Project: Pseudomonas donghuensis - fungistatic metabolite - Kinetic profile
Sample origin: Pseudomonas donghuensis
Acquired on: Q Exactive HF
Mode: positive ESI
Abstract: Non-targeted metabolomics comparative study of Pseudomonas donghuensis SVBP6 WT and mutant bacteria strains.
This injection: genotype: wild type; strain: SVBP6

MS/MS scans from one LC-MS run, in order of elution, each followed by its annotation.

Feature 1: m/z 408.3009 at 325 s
74.0969 176 C4H12N+
167.0607 33
181.0761 235 C12H9N2+
185.0705 80 C11H9N2O+
194.0712 195 C12H8N3+
195.0785 37
208.0882 40
212.0817 999 C12H10N3O+ (loss of C14H28)
303.3352 47
390.2908 203 C26H36N3+ (loss of H2O)
408.2995 697 C26H38N3O+ (precursor)
Annotation: Composition C26H38N3O+; not identified further. (p = 0.96)

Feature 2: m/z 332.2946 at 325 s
57.0704 61 C4H9+
71.0859 29 C5H11+
91.0545 60 C7H7+
104.1313 20
119.0491 71 C8H7O+
121.0650 192 C8H9O+
136.0756 200 C8H10NO+ (loss of C14H28)
150.0910 89 C9H12NO+ (loss of C13H26)
166.9623 21
223.1882 46
303.3319 22
332.2942 999 C22H38NO+ (precursor)
Annotation: Composition C22H38NO+; not identified further. (p = 1.00)

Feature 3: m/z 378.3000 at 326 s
57.0705 103 C4H9+
71.0860 55 C5H11+
91.0548 105 C7H7+
107.0494 66 C7H7O+
119.0493 123 C8H7O+
121.0648 295 C8H9O+
135.0442 64 C8H7O2+
136.0756 308 C8H10NO+
150.0914 133 C9H12NO+
218.8214 48
226.2524 43 C15H32N+ (loss of C8H8O3)
332.2943 999 C22H38NO+ (loss of CH2O2)
Annotation: Composition C23H40NO3+; not identified further. (p = 1.00)

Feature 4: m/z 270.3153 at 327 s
57.0705 962 C4H9+
69.0706 35
71.0861 647 C5H11+ (loss of C13H29N)
85.1016 371 C6H13+ (loss of C12H27N)
270.3150 999 C18H40N+ (precursor)
Annotation: Composition C18H40N+; not identified further. (p = 1.00)

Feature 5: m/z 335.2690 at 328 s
57.0706 61 C4H9+
112.0396 76 C5H6NO2+
121.0398 502 C6H5N2O+
139.0501 979 C6H7N2O2+ (loss of C14H28)
335.2688 999 C20H35N2O2+ (precursor)
Annotation: Likely formula C20H34N2O2 ([M+H]+, ion C20H35N2O2+). (p = 0.91)

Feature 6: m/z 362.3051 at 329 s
57.0704 125 C4H9+
58.0657 264 C3H8N+
71.0859 64 C5H11+
102.0777 54
105.0698 197 C8H9+
120.0809 845 C8H10N+
134.0959 235 C9H12N+
141.0014 62
219.9853 240
221.9813 69
226.2529 129 C15H32N+ (loss of C8H8O2)
316.2995 999 C22H38N+ (loss of CH2O2)
Annotation: Composition C23H40NO2+; not identified further. (p = 1.00)

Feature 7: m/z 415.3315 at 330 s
57.0704 84 C4H9+
76.0806 49
119.0856 80 C9H11+
122.0599 107 C7H8NO+
149.0707 772 C8H9N2O+
165.9648 64
174.0786 686 C10H10N2O+•
187.0869 409 C11H11N2O+
223.1844 103
229.1335 121 C14H17N2O+ (loss of C12H26O)
243.1485 77 C15H19N2O+ (loss of C11H24O)
415.3325 999 C26H43N2O2+ (precursor)
Annotation: Best ion formula, uncertain: C26H43N2O2+. (p = 0.52)

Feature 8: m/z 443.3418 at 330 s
57.0706 40 C4H9+
74.0969 37 C4H12N+
115.0543 84 C9H7+
117.0700 303 C9H9+
130.0651 738 C9H8N+
132.0810 104 C9H10N+
144.0811 178 C10H10N+
219.8978 170
230.0962 41 C17H12N+
303.3268 62
312.2674 259
326.2841 275 C23H36N+ (loss of C8H7N)
336.9665 35
443.3413 999 C31H43N2+ (precursor)
Annotation: Likely formula C31H42N2 ([M+H]+, ion C31H43N2+). (p = 0.79).
Possible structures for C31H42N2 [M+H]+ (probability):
- 0.10 CCCCCCCCCCCCC(Cc1c[nH]c2ccccc12)Cc1c[nH]c2ccccc12 (in silico)
- 0.90 not listed

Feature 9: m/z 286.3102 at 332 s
57.0705 999 C4H9+
69.0703 40
71.0861 718 C5H11+
83.0859 38
85.1016 404 C6H13+
286.3102 799 C18H40NO+ (precursor)
Annotation: Composition C18H40NO+; not identified further. (p = 1.00)

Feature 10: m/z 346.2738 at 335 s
55.0549 571 C4H7+
57.0705 148 C4H9+
67.0548 126 C5H7+
69.0704 796 C5H9+
81.0703 130 C6H9+
83.0860 374 C6H11+
95.0860 113 C7H11+
97.1015 170 C7H13+
107.0494 252 C7H7O+
121.0649 250 C8H9O+
135.0679 220 C8H9NO+•
152.0704 489 C8H10NO2+ (loss of C14H26)
252.2320 156 C16H30NO+ (loss of C6H6O)
346.2735 999 C22H36NO2+ (precursor)
Annotation: Composition C22H36NO2+; not identified further. (p = 0.97)

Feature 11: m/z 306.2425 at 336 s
57.0705 369 C4H9+
71.0860 200 C5H11+
85.1016 56 C6H13+
107.0494 41 C7H7O+ (loss of C12H25NO)
120.0443 165 C7H6NO+ (loss of C12H26O)
121.0527 33
138.0549 868 C7H8NO2+ (loss of C12H24)
223.1786 48
306.2426 999 C19H32NO2+ (precursor)
Annotation: Composition C19H32NO2+; not identified further. (p = 1.00)

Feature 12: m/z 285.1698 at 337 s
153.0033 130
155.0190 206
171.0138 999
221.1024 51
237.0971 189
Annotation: No annotation.
